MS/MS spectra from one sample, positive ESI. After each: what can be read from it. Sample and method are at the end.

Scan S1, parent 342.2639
# s above 33% of base peak
85.029 [C4H5O2+],342.264 [C19H36NO4+ (precursor)]
# m 8-33%
60.081 [C3H10N+],81.070 [C6H9+],283.190 [C16H27O4+ (loss of C3H9N)]
# w below 8%
95.086 [C7H11+],97.101 [C7H13+],109.101 [C8H13+],121.101 [C9H13+],123.117 [C9H15+],137.133 [C10H17+],138.022,163.148 [C12H19+]
[M+H]+ of CAR 12:1, C19H35NO4 (rule-based lipid annotation). RT = 4.9 min

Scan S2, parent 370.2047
# s above 33% of base peak
91.054 [C7H7+],105.070 [C8H9+],119.086 [C9H11+],122.027 [C3H8NO2S+],133.101 [C10H13+],189.164 [C14H21+]
# m 8-33%
67.055 [C5H7+],79.054 [C6H7+],81.070 [C6H9+],93.070 [C7H9+],95.086 [C7H11+],123.117 [C9H15+],147.080 [C10H11O+],147.117 [C11H15+]
Ion C19H32NO4S+, likely [M+H]+ of C19H31NO4S; structure open. Estimated probability 0.92. RT = 4.9 min.
Ranked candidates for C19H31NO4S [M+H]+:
  CCCCCCCC=CC=CC=CC(CC(=O)O)SCC(N)C(=O)O (in silico) (0.14)
  other (0.86)

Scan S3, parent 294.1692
# s above 33% of base peak
231.138 [C15H19O2+ (loss of CH5NO2)],241.123 [C16H17O2+ (loss of 2 H2O + NH3)],259.133 [C16H19O3+ (loss of H2O + NH3)],277.143 [C16H21O4+ (loss of NH3)]
# m 8-33%
81.070 [C6H9+],93.070 [C7H9+],95.086 [C7H11+],133.065 [C9H9O+],139.076 [C8H11O2+],165.091 [C10H13O2+],189.091 [C12H13O2+],203.106 [C13H15O2+ (loss of C3H9NO2)],213.127 [C15H17O+ (loss of CH7NO3)],215.106 [C14H15O2+ (loss of C2H9NO2)]
Ion C16H24NO4+, likely [M+NH4]+ of C16H20O4; structure open. Estimated probability 0.96. RT = 5.0 min.
Ranked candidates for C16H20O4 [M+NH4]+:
  CC1=C(C)C(=O)C(CCC2(C)CCC(=O)O2)=C(C)C1=O (0.24)
  CC(=CCC1=C(C)C(=O)C(C)=C(C)C1=O)CCC(=O)O (0.16)
  other (0.60)

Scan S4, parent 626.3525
# s above 33% of base peak
414.300 [C26H40NO3+]
# m 8-33%
76.039 [C2H6NO2+],158.081 [C7H12NO3+],215.179 [C16H23+],321.257 [C24H33+],339.268 [C24H35O+],415.304,432.310 [C26H42NO4+]
# w below 8%
107.085 [C8H11+],135.117 [C10H15+],141.018 [C6H5O4+],147.117 [C11H15+],161.132 [C12H17+],211.148 [C16H19+]
Ion C32H52NO11+, likely [M+H]+ of C32H51NO11; structure open. Class: Steroids and steroid derivatives. Estimated probability 0.97. RT = 4.6 min.
Ranked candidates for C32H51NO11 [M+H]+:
  Glycochenodeoxycholic acid 3-glucuronide, CC(CCC(=O)NCC(=O)O)C1CCC2C3C(O)CC4CC(OC5OC(C(=O)O)C(O)C(O)C5O)CCC4(C)C3CCC12C (0.17)
  CC(CCC(=O)NCC(=O)O)C1CCC2C3CCC4CC(OC5OC(C(=O)O)C(O)C(O)C5O)CCC4(C)C3CC(O)C12C (in silico) (0.12)
  other (0.71)

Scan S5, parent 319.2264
# s above 33% of base peak
165.091 [C10H13O2+],301.216 [C20H29O2+ (loss of H2O)]
# m 8-33%
81.070 [C6H9+],93.070 [C7H9+],95.086 [C7H11+],107.086 [C8H11+],119.086 [C9H11+],145.101 [C11H13+],149.096 [C10H13O+],163.112 [C11H15O+],203.107 [C13H15O2+],283.169,283.205 [C20H27O+ (loss of 2 H2O)],301.179
The ion is C20H31O3+. Estimated probability 0.99. RT = 4.9 min.
Ranked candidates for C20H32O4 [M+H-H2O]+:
  CC1(C(=O)O)CCCC2(C)C3CCC4CC3(CCC12)CC4(O)CO (0.24)
  other (0.76)

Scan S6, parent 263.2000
# s above 33% of base peak
81.070 [C6H9+],85.065 [C5H9O+],93.070 [C7H9+],95.086 [C7H11+],107.086 [C8H11+],109.101 [C8H13+],121.101 [C9H13+],127.075 [C7H11O2+],135.117 [C10H15+],149.096 [C10H13O+],149.133 [C11H17+],263.200 [C17H27O2+ (precursor)]
# m 8-33%
109.065 [C7H9O+],137.096 [C9H13O+]
The ion is C17H27O2+. Estimated probability 1.00. RT = 4.6 min

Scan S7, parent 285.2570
# s above 33% of base peak
95.086 [C7H11+],149.133 [C11H17+],189.164 [C14H21+ (loss of C7H12)],285.257 [C21H33+ (precursor)]
# m 8-33%
81.070 [C6H9+],107.085 [C8H11+],109.101 [C8H13+],121.101 [C9H13+],123.117 [C9H15+],135.117 [C10H15+],147.117 [C11H15+],161.133 [C12H17+],175.148 [C13H19+],203.179 [C15H23+ (loss of C6H10)]
The ion is C21H33+. Class: Steroids and steroid derivatives. Estimated probability 1.00. RT = 4.9 min

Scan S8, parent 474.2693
# s above 33% of base peak
81.070 [C6H9+],93.070 [C7H9+],95.085 [C7H11+],107.086 [C8H11+],109.101 [C8H13+],121.101 [C9H13+],135.117 [C10H15+],149.133 [C11H17+],263.200 [C17H27O2+]
# m 8-33%
119.085 [C9H11+],123.117 [C9H15+],133.101 [C10H13+],147.117 [C11H15+],203.180 [C15H23+]
Ion C23H40NO9+, likely [M+NH4]+ of C23H36O9; structure open. Estimated probability 0.95. RT = 4.6 min

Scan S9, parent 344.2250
# s above 33% of base peak
77.006 [C2H5OS+],94.032 [C2H8NOS+]
# m 8-33%
81.070 [C6H9+],85.028 [C4H5O2+],95.086 [C7H11+],155.143 [C10H19O+],222.185 [C14H24NO+],239.146 [C14H23OS+]
# w below 8%
67.055 [C5H7+],93.070 [C7H9+],107.086 [C8H11+],223.169 [C14H23O2+],240.196 [C14H26NO2+],280.171
The ion is C18H34NO3S+. Estimated probability 0.93. RT = 4.8 min

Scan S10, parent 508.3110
# s above 33% of base peak
279.231 [C18H31O2+]
# m 8-33%
67.055 [C5H7+],81.070 [C6H9+],95.086 [C7H11+],97.101 [C7H13+],109.101 [C8H13+],121.101 [C9H13+],123.117 [C9H15+],125.096 [C8H13O+],135.117 [C10H15+],137.132 [C10H17+],189.112 [C9H17O4+],261.221 [C18H29O+],297.242 [C18H33O3+]
Ion C24H46NO10+, likely [M+NH4]+ of C24H42O10; structure open. Class: Fatty Acyls. Estimated probability 0.97. RT = 4.8 min.
Ranked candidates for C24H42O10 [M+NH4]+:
  12-Hydroxy-13-O-glucuronoside-octadec-9Z-enoate, CCCCCC(O)C(CC=CCCCCCCCC(=O)O)OC1OC(C(=O)O)C(O)C(O)C1O (0.11)
  12-O-Glucuronoside-13-hydroxyoctadec-9Z-enoate, CCCCCC(OC1OC(C(=O)O)C(O)C(O)C1O)C(O)CC=CCCCCCCCC(=O)O (0.11)
  9-Hydroxy-10-O-glucuronoside-12Z-octadecenoate, CCCCCC=CCC(OC1OC(C(=O)O)C(O)C(O)C1O)C(O)CCCCCCCC(=O)O (0.06)
  10-Hydroxy-octadec-12Z-enoate-9-glucuronide, CCCCCC=CCC(O)C(CCCCCCCC(=O)O)OC1OC(C(=O)O)C(O)C(O)C1O (0.04)
  other (0.68)

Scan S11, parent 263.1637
# s above 33% of base peak
81.070 [C6H9+],83.049 [C5H7O+],93.070 [C7H9+],95.085 [C7H11+],107.085 [C8H11+],119.085 [C9H11+],121.101 [C9H13+],133.101 [C10H13+],135.117 [C10H15+],137.096 [C9H13O+],149.096 [C10H13O+],149.133 [C11H17+],245.154 [C16H21O2+ (loss of H2O)],263.164 [C16H23O3+ (precursor)]
The ion is C16H23O3+. Estimated probability 1.00. RT = 4.6 min

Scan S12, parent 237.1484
# s above 33% of base peak
135.080 [C9H11O+],181.086 [C10H13O3+ (loss of C4H8)]
# m 8-33%
177.127 [C12H17O+ (loss of C2H4O2)],237.148 [C14H21O3+ (precursor)]
# w below 8%
182.089
The ion is C14H21O3+. Estimated probability 1.00. RT = 4.6 min

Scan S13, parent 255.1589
# s above 33% of base peak
57.070 [C4H9+],69.070 [C5H9+],71.086 [C5H11+],83.086 [C6H11+],95.085 [C7H11+],97.101 [C7H13+],109.101 [C8H13+],111.117 [C8H15+],129.091 [C7H13O2+],143.107 [C8H15O2+],159.117 [C12H15+ (loss of C2H8O4)],177.030,195.138 [C12H19O2+ (loss of C2H4O2)]
# m 8-33%
147.117 [C11H15+]
Ion C14H23O4+, likely [M+H]+ of C14H22O4; structure open. Estimated probability 0.92. RT = 4.7 min

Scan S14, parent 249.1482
# s above 33% of base peak
81.070 [C6H9+],93.070 [C7H9+],95.085 [C7H11+],105.070 [C8H9+],107.086 [C8H11+],109.101 [C8H13+],119.085 [C9H11+],121.064 [C8H9O+],121.101 [C9H13+],133.101 [C10H13+],135.117 [C10H15+],147.117 [C11H15+],189.164
# m 8-33%
231.175
The ion is C15H21O3+. Estimated probability 1.00. RT = 4.9 min

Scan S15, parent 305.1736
# s above 33% of base peak
151.075 [C9H11O2+]
# m 8-33%
95.086 [C7H11+],109.101 [C8H13+],121.101 [C9H13+],177.091 [C11H13O2+],189.091 [C12H13O2+],191.107 [C12H15O2+],259.170 [C17H23O2+ (loss of CH2O2)],287.163 [C18H23O3+ (loss of H2O)],305.176 [C18H25O4+ (precursor)]
# w below 8%
81.070 [C6H9+],93.070 [C7H9+],175.075 [C11H11O2+],269.153 [C18H21O2+ (loss of 2 H2O)]
The ion is C18H25O4+. Class: Benzopyrans. Estimated probability 1.00. RT = 5.0 min

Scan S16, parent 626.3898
# s above 33% of base peak
397.310 [C27H41O2+],415.320 [C27H43O3+],433.331 [C27H45O4+]
# m 8-33%
81.070 [C6H9+],95.086 [C7H11+],97.065 [C6H9O+],109.101 [C8H13+],141.018 [C6H5O4+],177.128 [C12H17O+],205.014,379.300,416.325
# w below 8%
159.117 [C12H15+],434.335
Ion C33H56NO10+, likely [M+NH4]+ of C33H52O10; structure open. Class: Steroids and steroid derivatives. Estimated probability 0.92. RT = 4.8 min

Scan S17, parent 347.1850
# s above 33% of base peak
95.085 [C7H11+],107.086 [C8H11+],119.085 [C9H11+],123.080 [C8H11O+],135.080 [C9H11O+],159.117 [C12H15+],169.086 [C9H13O3+],171.117 [C13H15+],175.112 [C12H15O+],223.148 [C17H19+],265.158 [C19H21O+ (loss of CH6O4)],283.169 [C19H23O2+ (loss of CH2O2 + H2O)],301.179 [C19H25O3+ (loss of CH2O2)],311.163 [C20H23O3+ (loss of 2 H2O)]
The ion is C20H27O5+. Estimated probability 1.00. RT = 4.7 min

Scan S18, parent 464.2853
# s above 33% of base peak
69.070 [C5H9+],81.070 [C6H9+],83.086 [C6H11+],95.086 [C7H11+],97.101 [C7H13+],109.101 [C8H13+],114.066,133.065 [C9H9O+],133.101 [C10H13+],147.117 [C11H15+],217.195 [C16H25+],235.206 [C16H27O+]
# m 8-33%
123.117 [C9H15+],141.018 [C6H5O4+]
Ion C22H42NO9+, likely [M+NH4]+ of C22H38O9; structure open. Estimated probability 0.91. RT = 5.0 min

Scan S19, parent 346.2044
# s above 33% of base peak
81.070 [C6H9+],95.086 [C7H11+],109.101 [C8H13+],133.101 [C10H13+],165.164 [C12H21+],189.164 [C14H21+],207.174 [C14H23O+]
# m 8-33%
67.055 [C5H7+],69.070 [C5H9+],83.086 [C6H11+],85.029 [C4H5O2+],107.086 [C8H11+],119.086 [C9H11+],123.117 [C9H15+]
The ion is C17H32NO4S+. Estimated probability 0.97. RT = 4.9 min

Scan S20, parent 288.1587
# s above 33% of base peak
203.070 [C12H11O3+ (loss of C5H11N)],288.159 [C17H22NO3+ (precursor)]
# m 8-33%
137.060 [C8H9O2+]
# w below 8%
69.070 [C5H9+],81.070 [C6H9+],112.076 [C6H10NO+],175.075 [C11H11O2+],204.074
The ion is C17H22NO3+. Class: Phenols. Estimated probability 1.00. RT = 4.6 min

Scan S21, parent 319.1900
# s above 33% of base peak
165.091 [C10H13O2+]
# m 8-33%
149.096 [C10H13O+],177.091 [C11H13O2+],189.091 [C12H13O2+],203.107 [C13H15O2+],283.169 [C19H23O2+ (loss of 2 H2O)],301.180 [C19H25O3+ (loss of H2O)]
# w below 8%
93.070 [C7H9+],107.085 [C8H11+],125.096 [C8H13O+],137.096 [C9H13O+],166.094,301.216,319.191 [C19H27O4+ (precursor)]
The ion is C19H27O4+. Estimated probability 1.00. RT = 4.9 min

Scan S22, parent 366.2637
# s above 33% of base peak
85.028 [C4H5O2+],145.101 [C11H13+],366.264 [C21H36NO4+ (precursor)]
# m 8-33%
60.081 [C3H10N+],67.055 [C5H7+],81.070 [C6H9+],93.070 [C7H9+],95.086 [C7H11+],103.039 [C4H7O3+],109.101 [C8H13+],121.101 [C9H13+],163.148 [C12H19+],187.148 [C14H19+]
# w below 8%
157.049 [C7H9O4+]
Fragments are those of a acylcarnitine. Mass fits CAR 14:3, C21H35NO4, as [M+H]+. RT = 4.9 min

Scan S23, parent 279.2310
# s above 33% of base peak
67.055 [C5H7+],81.070 [C6H9+],95.086 [C7H11+],279.231 [C18H31O2+ (precursor)]
# m 8-33%
69.070 [C5H9+],79.054 [C6H7+],93.070 [C7H9+],107.086 [C8H11+],109.101 [C8H13+],121.101 [C9H13+],123.117 [C9H15+],135.117 [C10H15+],137.132 [C10H17+],149.096 [C10H13O+]
The ion is C18H31O2+. Class: Fatty Acyls. Estimated probability 1.00. RT = 4.9 min

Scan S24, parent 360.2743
# s above 33% of base peak
85.028 [C4H5O2+],360.274 [C19H38NO5+ (precursor)]
# m 8-33%
60.081 [C3H10N+],145.049 [C6H9O4+]
# w below 8%
103.039 [C4H7O3+]
Level 3: CAR 12:0;O | C19H37NO5 | [M+H]+. RT = 4.6 min

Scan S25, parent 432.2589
# s above 33% of base peak
119.086 [C9H11+],147.117 [C11H15+],203.180 [C15H23+]
# m 8-33%
81.070 [C6H9+],85.029 [C4H5O2+],95.086 [C7H11+],105.070 [C8H9+],107.086 [C8H11+],109.101 [C8H13+],121.101 [C9H13+],133.101 [C10H13+],161.133 [C12H17+],221.190 [C15H25O+],414.301
Ion C21H38NO8+, likely [M+NH4]+ of C21H34O8; structure open. Estimated probability 0.93. RT = 4.7 min

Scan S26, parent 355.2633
# s above 33% of base peak
85.029 [C4H5O2+],355.263 [C24H35O2+ (precursor)]
# m 8-33%
81.070 [C6H9+],93.070 [C7H9+],95.086 [C7H11+],107.086 [C8H11+],109.101 [C8H13+],121.101 [C9H13+],133.101 [C10H13+],145.101 [C11H13+],147.117 [C11H15+],159.117 [C12H15+],161.133 [C12H17+],213.164 [C16H21+]
The ion is C24H35O2+. Class: Steroids and steroid derivatives. Estimated probability 1.00. RT = 4.9 min

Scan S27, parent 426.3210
# s above 33% of base peak
355.263 [C24H35O2+ (loss of H9NO3)]
# m 8-33%
114.066,213.164 [C16H21+],356.267,373.273 [C24H37O3+ (loss of 2 H2O + NH3)]
# w below 8%
81.070 [C6H9+],95.085 [C7H11+],145.102 [C11H13+],337.253 [C24H33O+ (loss of H11NO4)]
[M+NH4]+ of C24H40O5. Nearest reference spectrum cholic acid, C12(C)CCC(O)CC1CC(O)C1C2CC(O)C2(C)C(C(C)CCC(=O)O)CCC12; the fit is partial, so an isomer is as likely. Belongs to Steroids and steroid derivatives. RT = 5.0 min

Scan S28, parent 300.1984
# s above 33% of base peak
93.070 [C7H9+],107.085 [C8H11+],163.148 [C12H19+]
# m 8-33%
67.055 [C5H7+],69.070 [C5H9+],79.054 [C6H7+],81.070 [C6H9+],95.085 [C7H11+],121.101 [C9H13+],135.080 [C9H11O+],139.075 [C8H11O2+],161.132 [C12H17+],187.148 [C14H19+],283.172 [C16H27O2S+ (loss of NH3)]
The ion is C16H30NO2S+. Estimated probability 0.93. RT = 4.8 min

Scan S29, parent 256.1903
# s above 33% of base peak
86.097 [C5H12N+],132.102 [C6H14NO2+]
# m 8-33%
55.055 [C4H7+],97.101 [C7H13+],125.096 [C8H13O+],256.190 [C14H26NO3+ (precursor)]
# w below 8%
69.070 [C5H9+],83.086 [C6H11+],210.185 [C13H24NO+ (loss of CH2O2)]
Ion C14H26NO3+, likely [M+H]+ of C14H25NO3; structure open. Class: Carboxylic acids and derivatives. Estimated probability 0.84. RT = 4.9 min

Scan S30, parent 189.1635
# s above 33% of base peak
189.164 [C14H21+ (precursor)]
# m 8-33%
72.081,81.070 [C6H9+],93.070 [C7H9+ (loss of C7H12)],95.085 [C7H11+ (loss of C7H10)],105.070 [C8H9+ (loss of C6H12)],107.085 [C8H11+ (loss of C6H10)],119.085 [C9H11+ (loss of C5H10)],133.101 [C10H13+ (loss of C4H8)],147.025,147.117 [C11H15+ (loss of C3H6)]
# w below 8%
91.054 [C7H7+ (loss of C7H14)],109.101 [C8H13+ (loss of C6H8)],161.133 [C12H17+ (loss of C2H4)]
The ion is C14H21+. May be an in-source fragment. Estimated probability 1.00. RT = 4.8 min

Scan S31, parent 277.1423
# s above 33% of base peak
165.091 [C10H13O2+],231.138 [C15H19O2+ (loss of CH2O2)],241.122 [C16H17O2+ (loss of 2 H2O)],259.133 [C16H19O3+ (loss of H2O)]
# m 8-33%
93.070 [C7H9+],139.075 [C8H11O2+],151.076 [C9H11O2+],189.091 [C12H13O2+ (loss of C4H8O2)],189.128 [C13H17O+ (loss of C3H4O3)],203.107 [C13H15O2+ (loss of C3H6O2)],213.127 [C15H17O+ (loss of CH2O2 + H2O)],215.107 [C14H15O2+ (loss of C2H6O2)],217.122 [C14H17O2+ (loss of C2H4O2)],277.143 [C16H21O4+ (precursor)]
The ion is C16H21O4+. Estimated probability 1.00. RT = 5.0 min

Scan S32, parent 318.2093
# s above 33% of base peak
77.006 [C2H5OS+],94.032 [C2H8NOS+]
# m 8-33%
76.022 [C2H6NS+],81.070 [C6H9+],95.085 [C7H11+]
# w below 8%
67.055 [C5H7+],69.070 [C5H9+],109.101 [C8H13+],165.164 [C12H21+],189.164 [C14H21+],318.210 [C16H32NO3S+ (precursor)]
The ion is C16H32NO3S+. Estimated probability 0.96. RT = 4.6 min

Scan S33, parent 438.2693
# s above 33% of base peak
114.066,191.179 [C14H23+],209.190 [C14H25O+],227.201 [C14H27O2+]
# m 8-33%
69.070 [C5H9+],81.070 [C6H9+],83.086 [C6H11+],91.054 [C7H7+],95.085 [C7H11+],97.101 [C7H13+],121.101 [C9H13+],123.117 [C9H15+],135.117 [C10H15+],141.018 [C6H5O4+]
Ion C20H40NO9+, likely [M+NH4]+ of C20H36O9; structure open. Class: Fatty Acyls. Estimated probability 0.94. RT = 4.8 min

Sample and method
Organism or sample type: Homo sapiens
Instrument: Q Exactive
Method: C18 RP-UHPLC, positive mode, Q Exactive
Material: urine
Data set: IIN - Seed Urine Data
Accession: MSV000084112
